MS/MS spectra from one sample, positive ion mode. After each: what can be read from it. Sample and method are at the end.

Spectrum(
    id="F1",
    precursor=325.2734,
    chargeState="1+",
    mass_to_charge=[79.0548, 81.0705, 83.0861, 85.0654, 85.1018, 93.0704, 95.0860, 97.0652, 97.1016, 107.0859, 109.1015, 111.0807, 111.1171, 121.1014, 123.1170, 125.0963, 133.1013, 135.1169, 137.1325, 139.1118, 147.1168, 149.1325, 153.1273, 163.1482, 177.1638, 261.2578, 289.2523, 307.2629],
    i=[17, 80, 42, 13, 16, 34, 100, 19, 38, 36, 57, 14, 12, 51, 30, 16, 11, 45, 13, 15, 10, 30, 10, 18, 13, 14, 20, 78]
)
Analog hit: FA 20:2 | [M+H]+ | delta +15.9949 | +O. Ion C20H37O3+, neutral C20H36O3. Most simply an extra oxygen (hydroxylated or oxidized form), position undetermined. The link is tentative. Eluted at 10.8 min.
Annotated peaks: 307.2629 = C20H35O2+ (H2O lost); 289.2523 = C20H33O+ (2 H2O lost); 177.1638 = C13H21+ (C7H16O3 lost); 163.1482 = C12H19+ (C8H18O3 lost); 153.1273 = C10H17O+ (C10H20O2 lost); 149.1325 = C11H17+ (C9H20O3 lost); 147.1168 = C11H15+ (C9H22O3 lost); 139.1118 = C9H15O+ (C11H22O2 lost); 137.1325 = C10H17+ (C10H20O3 lost); 135.1169 = C10H15+ (C10H22O3 lost); 125.0963 = C8H13O+; 123.1170 = C9H15+; 111.1171 = C8H15+; 111.0807 = C7H11O+; 109.1015 = C8H13+; 107.0859 = C8H11+; 97.1016 = C7H13+; 97.0652 = C6H9O+; 95.0860 = C7H11+; 93.0704 = C7H9+; 85.1018 = C6H13+; 85.0654 = C5H9O+; 83.0861 = C6H11+; 81.0705 = C6H9+; 79.0548 = C6H7+

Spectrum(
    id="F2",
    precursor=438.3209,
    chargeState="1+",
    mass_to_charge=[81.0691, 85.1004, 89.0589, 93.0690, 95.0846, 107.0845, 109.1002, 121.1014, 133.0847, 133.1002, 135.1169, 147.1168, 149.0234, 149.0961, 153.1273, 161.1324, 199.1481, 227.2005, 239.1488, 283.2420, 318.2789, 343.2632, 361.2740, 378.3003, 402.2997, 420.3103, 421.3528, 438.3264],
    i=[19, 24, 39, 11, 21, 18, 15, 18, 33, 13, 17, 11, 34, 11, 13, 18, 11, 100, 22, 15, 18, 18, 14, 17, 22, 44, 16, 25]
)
The ion is C25H44NO5+. Eluted at 10.8 min.
Annotated peaks: 438.3264 = precursor; 420.3103 = C25H42NO4+ (H2O lost); 378.3003 = C23H40NO3+ (C2H4O2 lost); 361.2740 = C23H37O3+ (C2H7NO2 lost); 343.2632 = C23H35O2+ (C2H9NO3 lost); 318.2789 = C21H36NO+ (C4H8O4 lost); 227.2005 = C14H27O2+; 199.1481 = C15H19+; 161.1324 = C12H17+; 153.1273 = C10H17O+; 149.0961 = C10H13O+; 149.0234 = C8H5O3+; 147.1168 = C11H15+; 135.1169 = C10H15+; 85.1004 = C6H13+; 81.0691 = C6H9+

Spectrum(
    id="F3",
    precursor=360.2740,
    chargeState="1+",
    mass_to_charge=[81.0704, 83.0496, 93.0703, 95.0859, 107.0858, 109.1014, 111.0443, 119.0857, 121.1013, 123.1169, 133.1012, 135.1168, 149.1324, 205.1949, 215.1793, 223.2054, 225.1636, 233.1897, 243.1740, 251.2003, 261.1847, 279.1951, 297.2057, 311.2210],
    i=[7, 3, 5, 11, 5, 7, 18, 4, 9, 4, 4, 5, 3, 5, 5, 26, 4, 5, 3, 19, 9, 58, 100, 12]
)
C19H38NO5+; most likely C19H34O5 as [M+NH4]+. No structure assigned. Eluted at 10.7 min.
Annotated peaks: 297.2057 = C17H29O4+ (C2H9NO lost); 279.1951 = C17H27O3+ (C2H11NO2 lost); 261.1847 = C17H25O2+ (C2H13NO3 lost); 251.2003 = C16H27O2+ (C3H11NO3 lost); 233.1897 = C16H25O+ (C3H13NO4 lost); 223.2054 = C15H27O+ (C4H11NO4 lost); 215.1793 = C16H23+ (C3H15NO5 lost); 135.1168 = C10H15+; 111.0443 = C6H7O2+; 109.1014 = C8H13+; 107.0858 = C8H11+; 95.0859 = C7H11+; 93.0703 = C7H9+; 81.0704 = C6H9+

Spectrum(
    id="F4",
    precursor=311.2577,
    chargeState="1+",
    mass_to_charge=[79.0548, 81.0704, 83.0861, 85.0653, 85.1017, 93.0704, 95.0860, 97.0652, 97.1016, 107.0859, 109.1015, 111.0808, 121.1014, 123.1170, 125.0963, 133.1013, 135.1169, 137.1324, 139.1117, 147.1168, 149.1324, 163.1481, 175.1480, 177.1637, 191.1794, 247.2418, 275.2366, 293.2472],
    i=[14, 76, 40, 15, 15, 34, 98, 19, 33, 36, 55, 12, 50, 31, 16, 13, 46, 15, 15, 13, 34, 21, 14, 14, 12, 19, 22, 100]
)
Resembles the [M+H]+ spectrum of FA 20:2 (m/z 309.2788); the precursor differs by +O -CH2. That gives C19H34O3 ([M+H]+). The link is tentative. Eluted at 10.6 min.
Annotated peaks: 293.2472 = C19H33O2+ (H2O lost); 275.2366 = C19H31O+ (2 H2O lost); 191.1794 = C14H23+ (C5H12O3 lost); 177.1637 = C13H21+ (C6H14O3 lost); 163.1481 = C12H19+ (C7H16O3 lost); 149.1324 = C11H17+ (C8H18O3 lost); 147.1168 = C11H15+ (C8H20O3 lost); 139.1117 = C9H15O+ (C10H20O2 lost); 137.1324 = C10H17+ (C9H18O3 lost); 135.1169 = C10H15+ (C9H20O3 lost); 125.0963 = C8H13O+ (C11H22O2 lost); 123.1170 = C9H15+ (C10H20O3 lost); 111.0808 = C7H11O+; 109.1015 = C8H13+; 107.0859 = C8H11+; 97.1016 = C7H13+; 97.0652 = C6H9O+; 95.0860 = C7H11+; 93.0704 = C7H9+; 85.1017 = C6H13+; 85.0653 = C5H9O+; 83.0861 = C6H11+; 81.0704 = C6H9+; 79.0548 = C6H7+

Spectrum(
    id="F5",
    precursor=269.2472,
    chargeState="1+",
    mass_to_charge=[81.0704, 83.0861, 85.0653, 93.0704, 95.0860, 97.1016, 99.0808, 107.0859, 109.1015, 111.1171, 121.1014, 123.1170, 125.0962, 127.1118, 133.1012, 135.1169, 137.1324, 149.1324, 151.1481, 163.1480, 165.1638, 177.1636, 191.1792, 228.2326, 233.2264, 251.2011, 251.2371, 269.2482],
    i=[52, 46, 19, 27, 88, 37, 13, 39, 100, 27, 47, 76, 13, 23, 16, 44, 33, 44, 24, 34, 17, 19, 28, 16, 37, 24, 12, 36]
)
C17H33O2+; most likely C17H32O2 as [M+H]+. No structure assigned. Eluted at 10.6 min.
Annotated peaks: 269.2482 = precursor; 251.2371 = C17H31O+ (H2O lost); 233.2264 = C17H29+ (2 H2O lost); 191.1792 = C14H23+ (C3H10O2 lost); 165.1638 = C12H21+ (C5H12O2 lost); 151.1481 = C11H19+ (C6H14O2 lost); 137.1324 = C10H17+ (C7H16O2 lost); 135.1169 = C10H15+ (C7H18O2 lost); 127.1118 = C8H15O+ (C9H18O lost); 125.0962 = C8H13O+ (C9H20O lost); 123.1170 = C9H15+ (C8H18O2 lost); 111.1171 = C8H15+ (C9H18O2 lost); 109.1015 = C8H13+ (C9H20O2 lost); 107.0859 = C8H11+ (C9H22O2 lost); 99.0808 = C6H11O+ (C11H22O lost); 97.1016 = C7H13+ (C10H20O2 lost); 95.0860 = C7H11+ (C10H22O2 lost); 93.0704 = C7H9+ (C10H24O2 lost); 85.0653 = C5H9O+ (C12H24O lost); 83.0861 = C6H11+ (C11H22O2 lost); 81.0704 = C6H9+ (C11H24O2 lost)

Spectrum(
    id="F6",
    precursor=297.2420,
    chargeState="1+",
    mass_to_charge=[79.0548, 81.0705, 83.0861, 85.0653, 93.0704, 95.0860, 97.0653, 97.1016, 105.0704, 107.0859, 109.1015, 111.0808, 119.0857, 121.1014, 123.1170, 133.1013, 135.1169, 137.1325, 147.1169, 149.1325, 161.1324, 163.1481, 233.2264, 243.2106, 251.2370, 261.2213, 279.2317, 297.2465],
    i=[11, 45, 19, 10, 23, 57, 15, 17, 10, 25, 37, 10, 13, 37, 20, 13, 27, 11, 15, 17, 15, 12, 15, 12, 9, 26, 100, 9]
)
The ion is C18H33O3+. Eluted at 10.5 min.
Annotated peaks: 297.2465 = precursor; 279.2317 = C18H31O2+ (H2O lost); 261.2213 = C18H29O+ (2 H2O lost); 251.2370 = C17H31O+ (CH2O2 lost); 243.2106 = C18H27+ (3 H2O lost); 233.2264 = C17H29+ (CH2O2 + H2O lost); 163.1481 = C12H19+ (C6H14O3 lost); 161.1324 = C12H17+ (C6H16O3 lost); 149.1325 = C11H17+ (C7H16O3 lost); 147.1169 = C11H15+ (C7H18O3 lost); 137.1325 = C10H17+ (C8H16O3 lost); 135.1169 = C10H15+ (C8H18O3 lost); 123.1170 = C9H15+ (C9H18O3 lost); 119.0857 = C9H11+ (C9H22O3 lost); 111.0808 = C7H11O+ (C11H22O2 lost); 109.1015 = C8H13+ (C10H20O3 lost); 107.0859 = C8H11+ (C10H22O3 lost); 105.0704 = C8H9+ (C10H24O3 lost); 97.1016 = C7H13+; 97.0653 = C6H9O+; 95.0860 = C7H11+; 93.0704 = C7H9+; 85.0653 = C5H9O+; 83.0861 = C6H11+; 81.0705 = C6H9+; 79.0548 = C6H7+

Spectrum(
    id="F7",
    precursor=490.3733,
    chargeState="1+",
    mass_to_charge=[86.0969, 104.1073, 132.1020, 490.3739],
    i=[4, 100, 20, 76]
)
The ion is C26H52NO7+. Eluted at 10.6 min.
Annotated peaks: 490.3739 = precursor; 132.1020 = C6H14NO2+; 104.1073 = C5H14NO+

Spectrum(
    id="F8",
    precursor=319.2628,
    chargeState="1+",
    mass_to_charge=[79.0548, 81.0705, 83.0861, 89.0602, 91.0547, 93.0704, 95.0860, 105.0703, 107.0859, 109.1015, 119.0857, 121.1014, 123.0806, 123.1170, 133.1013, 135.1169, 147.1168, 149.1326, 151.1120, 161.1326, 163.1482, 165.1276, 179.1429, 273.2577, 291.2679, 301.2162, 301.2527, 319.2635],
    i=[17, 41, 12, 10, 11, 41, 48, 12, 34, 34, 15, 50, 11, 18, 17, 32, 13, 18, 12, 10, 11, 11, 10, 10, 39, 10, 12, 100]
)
The ion is C21H35O2+. Eluted at 10.7 min.
Annotated peaks: 319.2635 = precursor; 301.2527 = C21H33O+ (H2O lost); 291.2679 = C20H35O+ (CO lost); 273.2577 = C20H33+ (CH2O2 lost); 179.1429 = C12H19O+ (C9H16O lost); 165.1276 = C11H17O+ (C10H18O lost); 163.1482 = C12H19+ (C9H16O2 lost); 161.1326 = C12H17+ (C9H18O2 lost); 151.1120 = C10H15O+ (C11H20O lost); 149.1326 = C11H17+ (C10H18O2 lost); 147.1168 = C11H15+ (C10H20O2 lost); 135.1169 = C10H15+ (C11H20O2 lost); 123.1170 = C9H15+ (C12H20O2 lost); 119.0857 = C9H11+; 109.1015 = C8H13+; 107.0859 = C8H11+; 105.0703 = C8H9+; 95.0860 = C7H11+; 93.0704 = C7H9+; 91.0547 = C7H7+; 83.0861 = C6H11+; 81.0705 = C6H9+; 79.0548 = C6H7+

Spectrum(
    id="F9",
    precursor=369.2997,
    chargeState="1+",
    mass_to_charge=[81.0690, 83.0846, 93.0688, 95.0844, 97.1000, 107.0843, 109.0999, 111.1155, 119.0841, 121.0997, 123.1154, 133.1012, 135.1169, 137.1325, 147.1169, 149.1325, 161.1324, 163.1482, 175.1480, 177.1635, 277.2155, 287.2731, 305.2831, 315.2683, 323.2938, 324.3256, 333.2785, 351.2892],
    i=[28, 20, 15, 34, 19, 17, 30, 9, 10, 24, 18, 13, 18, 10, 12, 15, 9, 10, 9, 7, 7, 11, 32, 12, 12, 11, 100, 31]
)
The ion is C22H41O4+. Eluted at 10.8 min.
Annotated peaks: 351.2892 = C22H39O3+ (H2O lost); 333.2785 = C22H37O2+ (2 H2O lost); 315.2683 = C22H35O+ (3 H2O lost); 287.2731 = C21H35+ (CH6O4 lost); 177.1635 = C13H21+ (C9H20O4 lost); 175.1480 = C13H19+ (C9H22O4 lost); 163.1482 = C12H19+; 161.1324 = C12H17+; 149.1325 = C11H17+; 147.1169 = C11H15+; 137.1325 = C10H17+; 135.1169 = C10H15+; 81.0690 = C6H9+

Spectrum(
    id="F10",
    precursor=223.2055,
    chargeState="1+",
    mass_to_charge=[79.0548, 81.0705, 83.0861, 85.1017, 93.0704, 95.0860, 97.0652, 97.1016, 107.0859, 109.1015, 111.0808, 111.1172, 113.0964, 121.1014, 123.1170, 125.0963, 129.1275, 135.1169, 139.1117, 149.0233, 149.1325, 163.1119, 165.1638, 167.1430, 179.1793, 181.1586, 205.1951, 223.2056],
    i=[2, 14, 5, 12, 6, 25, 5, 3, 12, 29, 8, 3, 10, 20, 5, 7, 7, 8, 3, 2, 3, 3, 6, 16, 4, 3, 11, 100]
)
The ion is C15H27O+. Possibly formed in the source. Eluted at 10.8 min.
Annotated peaks: 223.2056 = precursor; 205.1951 = C15H25+ (H2O lost); 181.1586 = C12H21O+ (C3H6 lost); 179.1793 = C13H23+ (C2H4O lost); 167.1430 = C11H19O+ (C4H8 lost); 165.1638 = C12H21+ (C3H6O lost); 149.1325 = C11H17+ (C4H10O lost); 139.1117 = C9H15O+ (C6H12 lost); 135.1169 = C10H15+ (C5H12O lost); 129.1275 = C8H17O+ (C7H10 lost); 125.0963 = C8H13O+ (C7H14 lost); 123.1170 = C9H15+ (C6H12O lost); 113.0964 = C7H13O+ (C8H14 lost); 111.1172 = C8H15+ (C7H12O lost); 111.0808 = C7H11O+ (C8H16 lost); 109.1015 = C8H13+ (C7H14O lost); 107.0859 = C8H11+ (C7H16O lost); 97.1016 = C7H13+ (C8H14O lost); 97.0652 = C6H9O+ (C9H18 lost); 95.0860 = C7H11+ (C8H16O lost); 93.0704 = C7H9+ (C8H18O lost); 85.1017 = C6H13+ (C9H14O lost); 83.0861 = C6H11+ (C9H16O lost); 81.0705 = C6H9+ (C9H18O lost); 79.0548 = C6H7+ (C9H20O lost)

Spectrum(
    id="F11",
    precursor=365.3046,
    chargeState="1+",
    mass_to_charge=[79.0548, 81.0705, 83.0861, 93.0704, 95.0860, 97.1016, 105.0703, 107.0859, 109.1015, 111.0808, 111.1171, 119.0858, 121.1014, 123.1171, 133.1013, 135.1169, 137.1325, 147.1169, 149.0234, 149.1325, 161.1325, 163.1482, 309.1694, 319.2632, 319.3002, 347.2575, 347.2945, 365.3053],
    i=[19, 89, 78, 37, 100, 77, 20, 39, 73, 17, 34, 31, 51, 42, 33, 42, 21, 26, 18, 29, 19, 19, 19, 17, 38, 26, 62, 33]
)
The ion is C23H41O3+. Eluted at 10.7 min.
Annotated peaks: 365.3053 = precursor; 347.2945 = C23H39O2+ (H2O lost); 319.3002 = C22H39O+ (CH2O2 lost); 319.2632 = C21H35O2+ (C2H6O lost); 163.1482 = C12H19+; 161.1325 = C12H17+; 149.1325 = C11H17+; 147.1169 = C11H15+; 137.1325 = C10H17+; 135.1169 = C10H15+; 123.1171 = C9H15+; 119.0858 = C9H11+; 111.1171 = C8H15+; 111.0808 = C7H11O+; 109.1015 = C8H13+; 107.0859 = C8H11+; 105.0703 = C8H9+; 97.1016 = C7H13+; 95.0860 = C7H11+; 93.0704 = C7H9+; 83.0861 = C6H11+; 81.0705 = C6H9+; 79.0548 = C6H7+

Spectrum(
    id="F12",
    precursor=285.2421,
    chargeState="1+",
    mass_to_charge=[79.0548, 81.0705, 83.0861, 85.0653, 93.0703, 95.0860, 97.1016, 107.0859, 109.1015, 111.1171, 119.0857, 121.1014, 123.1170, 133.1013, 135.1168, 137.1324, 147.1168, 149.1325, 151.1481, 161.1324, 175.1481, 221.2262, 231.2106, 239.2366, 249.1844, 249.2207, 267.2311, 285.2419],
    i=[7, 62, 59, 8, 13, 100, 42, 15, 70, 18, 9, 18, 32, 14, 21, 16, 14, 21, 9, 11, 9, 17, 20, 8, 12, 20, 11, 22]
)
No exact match. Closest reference: 8-hydroxy-8-(3-octyloxiran-2-yl)octanoic acid, CCCCCCCCC1OC1C(O)CCCCCCC(=O)O ([M+H]+ 315.2530), shifted by -30.0106 (-CH2O). Likely C17H32O3, observed as [M+H]+. The link is tentative. Eluted at 10.5 min.
Annotated peaks: 285.2419 = precursor; 231.2106 = C17H27+ (3 H2O lost); 221.2262 = C16H29+ (CH2O2 + H2O lost); 151.1481 = C11H19+ (C6H14O3 lost); 149.1325 = C11H17+ (C6H16O3 lost); 147.1168 = C11H15+ (C6H18O3 lost); 137.1324 = C10H17+ (C7H16O3 lost); 135.1168 = C10H15+ (C7H18O3 lost); 123.1170 = C9H15+ (C8H18O3 lost); 119.0857 = C9H11+ (C8H22O3 lost); 111.1171 = C8H15+ (C9H18O3 lost); 109.1015 = C8H13+ (C9H20O3 lost); 107.0859 = C8H11+ (C9H22O3 lost); 97.1016 = C7H13+ (C10H20O3 lost); 95.0860 = C7H11+ (C10H22O3 lost); 93.0703 = C7H9+ (C10H24O3 lost); 85.0653 = C5H9O+; 83.0861 = C6H11+; 81.0705 = C6H9+; 79.0548 = C6H7+

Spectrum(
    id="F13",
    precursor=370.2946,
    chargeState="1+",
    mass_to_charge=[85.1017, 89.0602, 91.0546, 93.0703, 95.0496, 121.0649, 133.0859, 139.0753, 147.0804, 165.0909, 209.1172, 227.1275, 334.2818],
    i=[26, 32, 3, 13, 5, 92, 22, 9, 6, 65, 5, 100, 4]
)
C21H40NO4+; most likely C21H36O4 as [M+NH4]+. No structure assigned. Likely class: Phenol ethers. Eluted at 10.7 min.
Possible structures for C21H36O4 [M+NH4]+ (probability): 29% CCCCCCC(C)(C)c1ccc(OCCOCCOCCO)cc1; 71% not listed
Annotated peaks: 227.1275 = C12H19O4+ (C9H21N lost); 165.0909 = C10H13O2+; 147.0804 = C10H11O+; 139.0753 = C8H11O2+; 121.0649 = C8H9O+; 95.0496 = C6H7O+; 93.0703 = C7H9+; 85.1017 = C6H13+

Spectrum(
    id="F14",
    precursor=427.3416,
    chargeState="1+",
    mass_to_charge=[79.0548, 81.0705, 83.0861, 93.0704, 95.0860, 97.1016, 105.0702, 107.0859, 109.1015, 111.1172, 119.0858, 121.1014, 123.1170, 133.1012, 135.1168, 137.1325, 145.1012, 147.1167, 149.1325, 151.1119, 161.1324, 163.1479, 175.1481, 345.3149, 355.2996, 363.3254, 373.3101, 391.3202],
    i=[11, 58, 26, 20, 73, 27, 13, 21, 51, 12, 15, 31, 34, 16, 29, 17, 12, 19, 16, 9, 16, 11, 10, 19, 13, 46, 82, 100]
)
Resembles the [M+H]+ spectrum of 13,14-dihydro Prostaglandin F1-alpha (CCCCCC(O)CCC1C(O)CC(O)C1CCCCCCC(=O)O, m/z 359.2792); the precursor differs by +C5H8. Formula C25H46O5, [M+H]+. Treat the relationship as a lead only. Eluted at 10.8 min.
Annotated peaks: 391.3202 = C25H43O3+ (2 H2O lost); 373.3101 = C25H41O2+ (3 H2O lost); 355.2996 = C25H39O+ (H8O4 lost); 175.1481 = C13H19+; 163.1479 = C12H19+; 161.1324 = C12H17+; 149.1325 = C11H17+; 147.1167 = C11H15+; 137.1325 = C10H17+; 135.1168 = C10H15+; 123.1170 = C9H15+; 119.0858 = C9H11+; 109.1015 = C8H13+; 107.0859 = C8H11+; 105.0702 = C8H9+; 97.1016 = C7H13+; 95.0860 = C7H11+; 93.0704 = C7H9+; 83.0861 = C6H11+; 81.0705 = C6H9+; 79.0548 = C6H7+

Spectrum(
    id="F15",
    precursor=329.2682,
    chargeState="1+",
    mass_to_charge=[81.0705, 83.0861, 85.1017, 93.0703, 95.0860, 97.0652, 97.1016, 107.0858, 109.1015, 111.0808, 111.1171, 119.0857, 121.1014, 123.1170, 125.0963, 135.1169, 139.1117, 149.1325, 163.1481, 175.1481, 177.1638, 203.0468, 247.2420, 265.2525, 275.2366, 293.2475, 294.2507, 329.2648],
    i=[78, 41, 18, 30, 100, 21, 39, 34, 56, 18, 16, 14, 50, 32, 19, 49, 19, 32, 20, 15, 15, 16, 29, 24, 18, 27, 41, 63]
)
Level 3: C19H36O4 | [M+H]+ | MG 16:1 or isomer. Ambiguous: Avocadene 1-acetate fits too. Eluted at 10.6 min.
Annotated peaks: 177.1638 = C13H21+ (C6H16O4 lost); 163.1481 = C12H19+ (C7H18O4 lost); 149.1325 = C11H17+ (C8H20O4 lost); 139.1117 = C9H15O+ (C10H22O3 lost); 135.1169 = C10H15+ (C9H22O4 lost); 125.0963 = C8H13O+; 123.1170 = C9H15+; 111.1171 = C8H15+; 111.0808 = C7H11O+; 109.1015 = C8H13+; 107.0858 = C8H11+; 97.1016 = C7H13+; 97.0652 = C6H9O+; 95.0860 = C7H11+; 93.0703 = C7H9+; 85.1017 = C6H13+; 83.0861 = C6H11+; 81.0705 = C6H9+

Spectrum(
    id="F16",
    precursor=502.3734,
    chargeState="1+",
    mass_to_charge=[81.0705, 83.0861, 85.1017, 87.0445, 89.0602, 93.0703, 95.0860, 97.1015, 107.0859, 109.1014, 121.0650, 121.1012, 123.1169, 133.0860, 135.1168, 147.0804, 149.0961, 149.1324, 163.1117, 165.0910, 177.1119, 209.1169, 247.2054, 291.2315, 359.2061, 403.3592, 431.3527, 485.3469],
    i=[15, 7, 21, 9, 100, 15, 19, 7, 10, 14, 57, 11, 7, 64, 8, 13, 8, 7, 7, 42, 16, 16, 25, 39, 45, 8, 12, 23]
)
The ion is C27H52NO7+. Eluted at 10.7 min.
Annotated peaks: 485.3469 = C27H49O7+ (NH3 lost); 359.2061 = C18H31O7+ (C9H21N lost); 247.2054 = C17H27O+; 209.1169 = C12H17O3+; 165.0910 = C10H13O2+; 163.1117 = C11H15O+; 149.1324 = C11H17+; 149.0961 = C10H13O+; 147.0804 = C10H11O+; 135.1168 = C10H15+; 123.1169 = C9H15+; 121.0650 = C8H9O+; 109.1014 = C8H13+; 107.0859 = C8H11+; 97.1015 = C7H13+; 95.0860 = C7H11+; 93.0703 = C7H9+; 87.0445 = C4H7O2+; 85.1017 = C6H13+; 83.0861 = C6H11+; 81.0705 = C6H9+

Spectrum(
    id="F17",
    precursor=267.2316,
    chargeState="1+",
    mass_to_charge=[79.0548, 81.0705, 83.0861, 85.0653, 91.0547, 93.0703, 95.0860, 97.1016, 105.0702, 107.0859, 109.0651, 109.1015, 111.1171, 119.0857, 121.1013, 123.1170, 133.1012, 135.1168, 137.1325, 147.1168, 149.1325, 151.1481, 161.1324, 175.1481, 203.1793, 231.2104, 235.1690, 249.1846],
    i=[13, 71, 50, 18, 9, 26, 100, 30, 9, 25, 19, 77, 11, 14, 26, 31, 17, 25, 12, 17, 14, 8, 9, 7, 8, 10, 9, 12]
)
The ion is C17H31O2+. Eluted at 10.5 min.
Annotated peaks: 231.2104 = C17H27+ (2 H2O lost); 203.1793 = C15H23+ (C2H8O2 lost); 151.1481 = C11H19+ (C6H12O2 lost); 149.1325 = C11H17+ (C6H14O2 lost); 137.1325 = C10H17+ (C7H14O2 lost); 135.1168 = C10H15+ (C7H16O2 lost); 123.1170 = C9H15+ (C8H16O2 lost); 119.0857 = C9H11+ (C8H20O2 lost); 111.1171 = C8H15+ (C9H16O2 lost); 109.1015 = C8H13+ (C9H18O2 lost); 109.0651 = C7H9O+ (C10H22O lost); 107.0859 = C8H11+ (C9H20O2 lost); 105.0702 = C8H9+ (C9H22O2 lost); 97.1016 = C7H13+ (C10H18O2 lost); 95.0860 = C7H11+ (C10H20O2 lost); 93.0703 = C7H9+ (C10H22O2 lost); 91.0547 = C7H7+ (C10H24O2 lost); 85.0653 = C5H9O+ (C12H22O lost); 83.0861 = C6H11+ (C11H20O2 lost); 81.0705 = C6H9+ (C11H22O2 lost); 79.0548 = C6H7+ (C11H24O2 lost)

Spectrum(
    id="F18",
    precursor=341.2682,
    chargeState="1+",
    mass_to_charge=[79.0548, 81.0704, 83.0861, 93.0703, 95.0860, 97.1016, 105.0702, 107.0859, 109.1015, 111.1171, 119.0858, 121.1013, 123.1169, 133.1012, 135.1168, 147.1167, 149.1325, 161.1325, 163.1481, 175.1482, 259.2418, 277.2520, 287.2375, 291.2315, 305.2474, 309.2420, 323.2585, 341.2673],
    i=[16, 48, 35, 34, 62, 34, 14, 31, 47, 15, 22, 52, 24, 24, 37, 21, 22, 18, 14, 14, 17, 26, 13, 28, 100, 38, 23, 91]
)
The ion is C20H37O4+. Eluted at 10.7 min.
Annotated peaks: 341.2673 = precursor; 323.2585 = C20H35O3+ (H2O lost); 309.2420 = C19H33O3+ (CH4O lost); 305.2474 = C20H33O2+ (2 H2O lost); 291.2315 = C19H31O2+ (CH6O2 lost); 287.2375 = C20H31O+ (3 H2O lost); 259.2418 = C19H31+ (CH6O4 lost); 175.1482 = C13H19+ (C7H18O4 lost); 163.1481 = C12H19+ (C8H18O4 lost); 161.1325 = C12H17+ (C8H20O4 lost); 149.1325 = C11H17+ (C9H20O4 lost); 147.1167 = C11H15+ (C9H22O4 lost); 135.1168 = C10H15+; 123.1169 = C9H15+; 119.0858 = C9H11+; 111.1171 = C8H15+; 109.1015 = C8H13+; 107.0859 = C8H11+; 105.0702 = C8H9+; 97.1016 = C7H13+; 95.0860 = C7H11+; 93.0703 = C7H9+; 83.0861 = C6H11+; 81.0704 = C6H9+; 79.0548 = C6H7+

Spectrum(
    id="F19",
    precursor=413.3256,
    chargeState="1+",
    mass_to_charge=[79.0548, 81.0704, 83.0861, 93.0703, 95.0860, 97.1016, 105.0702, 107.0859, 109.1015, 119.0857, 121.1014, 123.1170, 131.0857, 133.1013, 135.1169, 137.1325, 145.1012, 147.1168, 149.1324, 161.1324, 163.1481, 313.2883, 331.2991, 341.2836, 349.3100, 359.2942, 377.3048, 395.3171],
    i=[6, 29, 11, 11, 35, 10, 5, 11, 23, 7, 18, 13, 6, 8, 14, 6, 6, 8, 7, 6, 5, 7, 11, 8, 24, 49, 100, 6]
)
C24H45O5+; most likely C24H44O5 as [M+H]+. No structure assigned. Eluted at 10.6 min.
Annotated peaks: 395.3171 = C24H43O4+ (H2O lost); 377.3048 = C24H41O3+ (2 H2O lost); 359.2942 = C24H39O2+ (3 H2O lost); 349.3100 = C23H41O2+ (CH2O2 + H2O lost); 341.2836 = C24H37O+ (H8O4 lost); 163.1481 = C12H19+; 161.1324 = C12H17+; 149.1324 = C11H17+; 147.1168 = C11H15+; 137.1325 = C10H17+; 135.1169 = C10H15+; 131.0857 = C10H11+; 123.1170 = C9H15+; 119.0857 = C9H11+; 109.1015 = C8H13+; 107.0859 = C8H11+; 105.0702 = C8H9+; 97.1016 = C7H13+; 95.0860 = C7H11+; 93.0703 = C7H9+; 83.0861 = C6H11+; 81.0704 = C6H9+; 79.0548 = C6H7+

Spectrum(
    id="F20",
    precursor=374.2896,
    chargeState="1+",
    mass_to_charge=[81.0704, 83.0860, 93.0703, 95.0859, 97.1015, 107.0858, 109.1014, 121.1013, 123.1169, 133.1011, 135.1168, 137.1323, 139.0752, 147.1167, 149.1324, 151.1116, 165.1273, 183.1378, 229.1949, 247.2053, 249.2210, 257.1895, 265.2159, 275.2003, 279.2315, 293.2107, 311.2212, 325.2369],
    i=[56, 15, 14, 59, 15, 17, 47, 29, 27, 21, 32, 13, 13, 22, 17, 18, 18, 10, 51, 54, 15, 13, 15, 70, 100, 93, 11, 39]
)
C20H40NO5+; most likely C20H36O5 as [M+NH4]+. No structure assigned. Eluted at 10.6 min.
Annotated peaks: 325.2369 = C19H33O4+ (CH7NO lost); 293.2107 = C18H29O3+ (C2H11NO2 lost); 279.2315 = C18H31O2+ (C2H9NO3 lost); 275.2003 = C18H27O2+ (C2H13NO3 lost); 265.2159 = C17H29O2+ (C3H11NO3 lost); 257.1895 = C18H25O+ (C2H15NO4 lost); 249.2210 = C17H29O+ (C3H11NO4 lost); 247.2053 = C17H27O+ (C3H13NO4 lost); 229.1949 = C17H25+ (C3H15NO5 lost); 183.1378 = C11H19O2+ (C9H21NO3 lost); 165.1273 = C11H17O+; 151.1116 = C10H15O+; 149.1324 = C11H17+; 147.1167 = C11H15+; 139.0752 = C8H11O2+; 137.1323 = C10H17+; 135.1168 = C10H15+; 123.1169 = C9H15+; 109.1014 = C8H13+; 107.0858 = C8H11+; 97.1015 = C7H13+; 95.0859 = C7H11+; 93.0703 = C7H9+; 83.0860 = C6H11+; 81.0704 = C6H9+

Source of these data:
Source given for the study: environmental samples
Mass spectrometer: Q Exactive
Material: seawater extracted on PPL resin
Setting: coastal seawater pier
Storage ph: 7
Dose: 1 ng
Time: 20 h
Treatment: xenobiotic mix spike
Title: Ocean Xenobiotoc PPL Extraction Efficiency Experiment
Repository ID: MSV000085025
